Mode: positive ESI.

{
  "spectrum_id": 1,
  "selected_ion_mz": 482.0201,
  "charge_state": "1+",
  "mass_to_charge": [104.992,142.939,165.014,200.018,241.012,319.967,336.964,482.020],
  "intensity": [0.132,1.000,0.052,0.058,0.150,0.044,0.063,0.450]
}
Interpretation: No annotation. RT = 457 s Energy setting: 30.

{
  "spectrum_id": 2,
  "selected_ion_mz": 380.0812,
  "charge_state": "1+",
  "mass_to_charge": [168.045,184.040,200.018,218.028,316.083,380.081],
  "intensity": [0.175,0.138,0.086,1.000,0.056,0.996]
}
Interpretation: Ion C12H23NNaO7S2+, likely [M+Na]+ of C12H23NO7S2; structure open. Likely class: Organooxygen compounds. (p = 0.99). RT = 458 s Energy setting: 30.
Possible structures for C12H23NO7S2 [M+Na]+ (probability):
CS(=O)CCCCC(=NO)SC1OC(CO)C(O)C(O)C1O: 47%
none of these: 53%
Peak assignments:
200.018 C6H11NNaOS2+
218.028 C6H13NNaO2S2+
316.083 C11H19NNaO6S+ (loss of CH4OS)
380.081 C12H23NNaO7S2+ precursor

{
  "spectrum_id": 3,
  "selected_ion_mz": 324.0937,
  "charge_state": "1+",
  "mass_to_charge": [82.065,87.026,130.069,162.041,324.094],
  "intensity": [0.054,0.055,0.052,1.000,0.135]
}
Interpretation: Best ion formula, uncertain: C12H22NO5S2+. (p = 0.84). RT = 459 s Energy setting: 30.
Peak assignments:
82.065 C5H8N+
87.026 C4H7S+
130.069 C6H12NS+
162.041 C6H12NS2+
324.094 C12H22NO5S2+ precursor

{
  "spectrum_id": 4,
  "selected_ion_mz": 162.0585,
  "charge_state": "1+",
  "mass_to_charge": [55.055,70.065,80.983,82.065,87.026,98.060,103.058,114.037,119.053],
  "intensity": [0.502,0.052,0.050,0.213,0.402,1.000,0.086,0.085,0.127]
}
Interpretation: The ion is C6H12NO2S+. (p = 0.94). RT = 460 s Energy setting: 30.
Peak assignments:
55.055 C4H7+
70.065 C4H8N+ (loss of C2H4O2S)
82.065 C5H8N+ (loss of CH4O2S)
87.026 C4H7S+ (loss of C2H5NO2)
98.060 C5H8NO+ (loss of CH4OS)
103.058 C5H11S+ (loss of CHNO2)
114.037 C5H8NS+ (loss of CH4O2)
119.053 C5H11OS+ (loss of HNCO)

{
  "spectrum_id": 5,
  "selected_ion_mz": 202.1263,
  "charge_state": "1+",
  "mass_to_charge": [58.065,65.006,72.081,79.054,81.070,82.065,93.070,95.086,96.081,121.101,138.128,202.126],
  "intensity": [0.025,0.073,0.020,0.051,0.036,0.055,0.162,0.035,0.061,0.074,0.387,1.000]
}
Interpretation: [M+H]+, C10H19NOS, CS(=O)CCCCCCCCC#N, 9-methanesulfinylnonanenitrile [level 2]. Compound class: Organosulfur compounds / Sulfoxides. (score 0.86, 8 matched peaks). RT = 460 s Energy setting: 30.
Peak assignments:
79.054 C6H7+
81.070 C6H9+
82.065 C5H8N+ from *CCCCC#N
93.070 C7H9+
95.086 C7H11+
96.081 C6H10N+ from *CCCCCC#N
121.101 C9H13+ (loss of CH7NOS)
138.128 C9H16N+ from *CCCCCCCCC#N
202.126 C10H20NOS+ precursor

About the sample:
Organism: Arabidopsis thaliana
Acquired on: Thermo Q Exactive HF hybrid Orbitrap
Sample: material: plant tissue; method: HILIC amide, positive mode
Title: Arabidopsis Nit1 knockout metabolomics
